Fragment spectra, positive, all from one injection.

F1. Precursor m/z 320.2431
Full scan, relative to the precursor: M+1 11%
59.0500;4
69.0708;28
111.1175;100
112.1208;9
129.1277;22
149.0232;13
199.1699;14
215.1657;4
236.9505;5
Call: Likely formula C16H30O5 ([M+NH4]+, ion C16H34NO5+). Elutes at 22.4 min. CE 30.
Fragment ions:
  59.0500: C3H7O+
  69.0708: C5H9+
  111.1175: C8H15+
  129.1277: C8H17O+
  199.1699: C12H23O2+
  215.1657: C12H23O3+

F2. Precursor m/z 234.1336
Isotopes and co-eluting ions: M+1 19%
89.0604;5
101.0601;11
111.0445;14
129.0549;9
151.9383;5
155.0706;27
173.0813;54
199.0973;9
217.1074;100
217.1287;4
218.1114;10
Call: Composition C10H20NO5+; not identified further. Elutes at 21.9 min. CE 30.
Fragment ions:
  89.0604: C4H9O2+
  101.0601: C5H9O2+
  111.0445: C6H7O2+
  129.0549: C6H9O3+
  155.0706: C8H11O3+ (C2H9NO2 lost)
  173.0813: C8H13O4+ (C2H7NO lost)
  199.0973: C10H15O4+ (H2O + NH3 lost)
  217.1074: C10H17O5+ (NH3 lost)

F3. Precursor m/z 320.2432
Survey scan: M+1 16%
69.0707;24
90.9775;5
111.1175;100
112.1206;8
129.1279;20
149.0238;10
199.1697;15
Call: Likely formula C16H30O5 ([M+NH4]+, ion C16H34NO5+). Elutes at 21.8 min. CE 30.
Fragment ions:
  69.0707: C5H9+
  111.1175: C8H15+
  129.1279: C8H17O+
  199.1697: C12H23O2+

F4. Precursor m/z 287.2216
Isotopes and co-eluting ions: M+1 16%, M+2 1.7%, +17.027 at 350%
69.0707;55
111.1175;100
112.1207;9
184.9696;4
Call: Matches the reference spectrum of 2,2,4-Trimethyl-1,3-pentadienol diisobutyrate. Formula C16H30O4, ion [M+H]+, structure CC(C)C(=O)OCC(C)(C)C(OC(=O)C(C)C)C(C)C. No standard was run, so an isomer is possible. (Organic acids and derivatives / Carboxylic acids and derivatives). Elutes at 22.4 min. CE 30.
Fragment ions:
  69.0707: C5H9+
  111.1175: C8H15+

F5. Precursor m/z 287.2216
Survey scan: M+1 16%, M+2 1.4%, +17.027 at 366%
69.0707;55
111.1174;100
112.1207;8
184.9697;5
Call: [M+H]+, C16H30O4, CC(C)C(=O)OCC(C)(C)C(OC(=O)C(C)C)C(C)C, 2,2,4-Trimethyl-1,3-pentadienol diisobutyrate [level 2]. (Organic acids and derivatives / Carboxylic acids and derivatives). Elutes at 21.9 min. CE 30.
Fragment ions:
  69.0707: C5H9+
  111.1174: C8H15+

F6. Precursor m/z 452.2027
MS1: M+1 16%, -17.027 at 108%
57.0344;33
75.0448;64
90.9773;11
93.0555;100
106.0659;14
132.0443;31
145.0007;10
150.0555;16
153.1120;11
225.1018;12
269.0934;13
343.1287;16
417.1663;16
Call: Likely formula C21H26N2O8 ([M+NH4]+, ion C21H30N3O8+). Likely class: Benzene and substituted derivatives. Elutes at 22.8 min. CE 30.
Fragment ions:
  57.0344: C3H5O+
  75.0448: C3H7O2+
  93.0555: C3H9O3+
  106.0659: C7H8N+
  132.0443: C8H6NO+
  145.0007: C4H3NO5+•
  150.0555: C8H8NO2+
  417.1663: C21H25N2O7+ (H2O + NH3 lost)
Possible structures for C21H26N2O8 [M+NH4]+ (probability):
  O=C(Nc1ccc(Cc2ccc(NC(=O)OCC(O)CO)cc2)cc1)OCC(O)CO (in silico), p=0.21
  O=C(Nc1ccc(Cc2ccc(NC(=O)OC(CO)CO)cc2)cc1)OC(CO)CO, p=0.06
  other, p=0.73

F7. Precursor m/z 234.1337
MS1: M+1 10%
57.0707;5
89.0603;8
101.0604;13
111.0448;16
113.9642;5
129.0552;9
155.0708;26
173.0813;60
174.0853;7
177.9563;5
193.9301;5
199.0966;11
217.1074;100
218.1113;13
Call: Composition C10H20NO5+; not identified further. Elutes at 22.9 min. CE 30.
Fragment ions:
  57.0707: C4H9+
  89.0603: C4H9O2+
  101.0604: C5H9O2+
  111.0448: C6H7O2+
  129.0552: C6H9O3+
  155.0708: C8H11O3+ (C2H9NO2 lost)
  173.0813: C8H13O4+ (C2H7NO lost)
  199.0966: C10H15O4+ (H2O + NH3 lost)
  217.1074: C10H17O5+ (NH3 lost)

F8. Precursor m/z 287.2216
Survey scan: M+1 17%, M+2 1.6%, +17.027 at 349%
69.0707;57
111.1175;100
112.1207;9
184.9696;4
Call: [M+H]+, C16H30O4, CC(C)C(=O)OCC(C)(C)C(OC(=O)C(C)C)C(C)C, 2,2,4-Trimethyl-1,3-pentadienol diisobutyrate [level 2]. (Carboxylic acids and derivatives). Elutes at 22.1 min. CE 30.
Fragment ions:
  69.0707: C5H9+
  111.1175: C8H15+

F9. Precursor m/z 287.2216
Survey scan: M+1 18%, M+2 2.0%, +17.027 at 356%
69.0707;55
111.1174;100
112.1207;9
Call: Putatively 2,2,4-Trimethyl-1,3-pentadienol diisobutyrate (C16H30O4, [M+H]+): CC(C)C(=O)OCC(C)(C)C(OC(=O)C(C)C)C(C)C Regioisomers cannot be ruled out by MS2. (Carboxylic acids and derivatives). Elutes at 23.0 min. CE 30.
Fragment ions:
  69.0707: C5H9+
  111.1174: C8H15+

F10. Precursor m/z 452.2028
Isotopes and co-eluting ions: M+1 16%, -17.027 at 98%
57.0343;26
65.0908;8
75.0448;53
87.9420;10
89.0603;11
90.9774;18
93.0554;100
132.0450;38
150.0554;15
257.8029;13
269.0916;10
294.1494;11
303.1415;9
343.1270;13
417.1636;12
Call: Likely formula C21H26N2O8 ([M+NH4]+, ion C21H30N3O8+). Likely class: Benzene and substituted derivatives. Elutes at 23.1 min. CE 30.
Fragment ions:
  57.0343: C3H5O+
  75.0448: C3H7O2+
  89.0603: C4H9O2+
  93.0554: C3H9O3+
  132.0450: C8H6NO+
  150.0554: C8H8NO2+
  294.1494: C19H20NO2+
  343.1270: C15H21NO8+•
Possible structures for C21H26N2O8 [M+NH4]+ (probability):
  O=C(Nc1ccc(Cc2ccc(NC(=O)OCC(O)CO)cc2)cc1)OCC(O)CO (in silico), p=0.21
  O=C(Nc1ccc(Cc2ccc(NC(=O)OC(CO)CO)cc2)cc1)OC(CO)CO, p=0.06
  other, p=0.73

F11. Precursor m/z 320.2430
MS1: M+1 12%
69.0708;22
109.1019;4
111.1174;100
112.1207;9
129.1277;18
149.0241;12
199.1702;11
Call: Likely formula C16H30O5 ([M+NH4]+, ion C16H34NO5+). Elutes at 23.0 min. CE 30.
Fragment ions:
  69.0708: C5H9+
  109.1019: C8H13+
  111.1174: C8H15+
  129.1277: C8H17O+
  199.1702: C12H23O2+

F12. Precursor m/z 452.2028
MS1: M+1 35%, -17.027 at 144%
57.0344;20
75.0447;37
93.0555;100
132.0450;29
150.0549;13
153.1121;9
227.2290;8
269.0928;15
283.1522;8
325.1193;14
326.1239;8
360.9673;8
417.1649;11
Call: Likely formula C21H26N2O8 ([M+NH4]+, ion C21H30N3O8+). Likely class: Benzene and substituted derivatives. Elutes at 22.2 min. CE 30.
Fragment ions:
  57.0344: C3H5O+
  75.0447: C3H7O2+
  93.0555: C3H9O3+
  132.0450: C8H6NO+
  150.0549: C8H8NO2+
  325.1193: C18H17N2O4+
  326.1239: C15H20NO7+
Possible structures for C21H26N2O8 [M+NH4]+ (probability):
  O=C(Nc1ccc(Cc2ccc(NC(=O)OCC(O)CO)cc2)cc1)OCC(O)CO (in silico), p=0.21
  O=C(Nc1ccc(Cc2ccc(NC(=O)OC(CO)CO)cc2)cc1)OC(CO)CO, p=0.06
  other, p=0.73

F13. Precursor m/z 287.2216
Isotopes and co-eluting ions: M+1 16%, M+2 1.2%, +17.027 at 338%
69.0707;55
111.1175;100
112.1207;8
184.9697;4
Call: [M+H]+ of 2,2,4-Trimethyl-1,3-pentadienol diisobutyrate (C16H30O4); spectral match. CC(C)C(=O)OCC(C)(C)C(OC(=O)C(C)C)C(C)C. Compound class: Organic acids and derivatives > Carboxylic acids and derivatives. Elutes at 22.7 min. CE 30.
Fragment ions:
  69.0707: C5H9+
  111.1175: C8H15+

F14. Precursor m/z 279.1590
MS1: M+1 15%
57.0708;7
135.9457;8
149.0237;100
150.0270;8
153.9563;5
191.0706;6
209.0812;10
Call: Likely formula C16H22O4 ([M+H]+, ion C16H23O4+). Likely class: Benzene and substituted derivatives. Elutes at 22.8 min. CE 30.
Fragment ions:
  57.0708: C4H9+
  149.0237: C8H5O3+
  191.0706: C11H11O3+ (C5H12O lost)
  209.0812: C11H13O4+ (C5H10 lost)
Possible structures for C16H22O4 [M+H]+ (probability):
  Dibutyl phthalate, CCCCOC(=O)c1ccccc1C(=O)OCCCC, p=0.30
  Diisobutyl phthalate, CC(C)COC(=O)c1ccccc1C(=O)OCC(C)C, p=0.09
  other, p=0.61

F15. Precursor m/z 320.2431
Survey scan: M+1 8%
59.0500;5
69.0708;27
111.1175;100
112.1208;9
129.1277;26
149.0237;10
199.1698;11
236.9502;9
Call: Likely formula C16H30O5 ([M+NH4]+, ion C16H34NO5+). Elutes at 22.1 min. CE 30.
Fragment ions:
  59.0500: C3H7O+
  69.0708: C5H9+
  111.1175: C8H15+
  129.1277: C8H17O+
  199.1698: C12H23O2+

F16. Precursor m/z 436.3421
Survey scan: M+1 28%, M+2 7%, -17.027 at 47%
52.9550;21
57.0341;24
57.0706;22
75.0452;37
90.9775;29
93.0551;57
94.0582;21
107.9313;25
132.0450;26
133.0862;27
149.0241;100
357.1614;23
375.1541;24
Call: Composition C26H46NO4+; not identified further. Likely class: Benzene and substituted derivatives. Elutes at 22.5 min. CE 30.
Fragment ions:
  57.0341: C3H5O+
  57.0706: C4H9+
  75.0452: C3H7O2+
  93.0551: C3H9O3+
  149.0241: C8H5O3+

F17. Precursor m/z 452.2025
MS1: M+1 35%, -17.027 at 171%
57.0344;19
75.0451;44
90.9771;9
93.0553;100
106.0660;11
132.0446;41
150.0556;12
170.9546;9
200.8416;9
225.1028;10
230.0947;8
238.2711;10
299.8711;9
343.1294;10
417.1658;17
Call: Likely formula C21H26N2O8 ([M+NH4]+, ion C21H30N3O8+). Likely class: Benzene and substituted derivatives. Elutes at 21.9 min. CE 30.
Fragment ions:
  57.0344: C3H5O+
  75.0451: C3H7O2+
  93.0553: C3H9O3+
  106.0660: C7H8N+
  132.0446: C8H6NO+
  150.0556: C8H8NO2+
  225.1028: C14H13N2O+
  343.1294: C18H19N2O5+
  417.1658: C21H25N2O7+ (H2O + NH3 lost)
Possible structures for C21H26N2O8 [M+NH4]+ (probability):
  O=C(Nc1ccc(Cc2ccc(NC(=O)OCC(O)CO)cc2)cc1)OCC(O)CO (in silico), p=0.21
  O=C(Nc1ccc(Cc2ccc(NC(=O)OC(CO)CO)cc2)cc1)OC(CO)CO, p=0.06
  other, p=0.73

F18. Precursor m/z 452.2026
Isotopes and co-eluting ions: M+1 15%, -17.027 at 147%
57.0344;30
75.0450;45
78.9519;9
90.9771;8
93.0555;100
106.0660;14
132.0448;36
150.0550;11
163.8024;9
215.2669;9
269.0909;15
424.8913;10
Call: Likely formula C21H26N2O8 ([M+NH4]+, ion C21H30N3O8+). Likely class: Benzene and substituted derivatives. Elutes at 22.5 min. CE 30.
Fragment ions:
  57.0344: C3H5O+
  75.0450: C3H7O2+
  93.0555: C3H9O3+
  106.0660: C7H8N+
  132.0448: C8H6NO+
  150.0550: C8H8NO2+
  269.0909: C12H15NO6+•
Possible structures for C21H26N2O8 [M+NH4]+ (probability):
  O=C(Nc1ccc(Cc2ccc(NC(=O)OCC(O)CO)cc2)cc1)OCC(O)CO (in silico), p=0.21
  O=C(Nc1ccc(Cc2ccc(NC(=O)OC(CO)CO)cc2)cc1)OC(CO)CO, p=0.06
  other, p=0.73

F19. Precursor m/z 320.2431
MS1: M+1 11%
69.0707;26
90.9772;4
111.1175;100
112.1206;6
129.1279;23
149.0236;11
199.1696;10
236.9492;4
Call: Likely formula C16H30O5 ([M+NH4]+, ion C16H34NO5+). Elutes at 22.7 min. CE 30.
Fragment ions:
  69.0707: C5H9+
  111.1175: C8H15+
  129.1279: C8H17O+
  199.1696: C12H23O2+

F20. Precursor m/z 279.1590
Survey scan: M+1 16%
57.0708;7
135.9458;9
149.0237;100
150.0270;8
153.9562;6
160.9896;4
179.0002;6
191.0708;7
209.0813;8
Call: Likely formula C16H22O4 ([M+H]+, ion C16H23O4+). Likely class: Benzene and substituted derivatives. Elutes at 22.0 min. CE 30.
Fragment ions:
  57.0708: C4H9+
  149.0237: C8H5O3+
  191.0708: C11H11O3+ (C5H12O lost)
  209.0813: C11H13O4+ (C5H10 lost)
Possible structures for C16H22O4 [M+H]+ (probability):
  Dibutyl phthalate, CCCCOC(=O)c1ccccc1C(=O)OCCCC, p=0.30
  Diisobutyl phthalate, CC(C)COC(=O)c1ccccc1C(=O)OCC(C)C, p=0.09
  other, p=0.61

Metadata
Organism listed for the study: Reticulitermes speratus
MS platform: Q Exactive
Run details: organism: Reticulitermes speratus; isolate: SQMC_MT552; tissue: Secondary queen midgut content
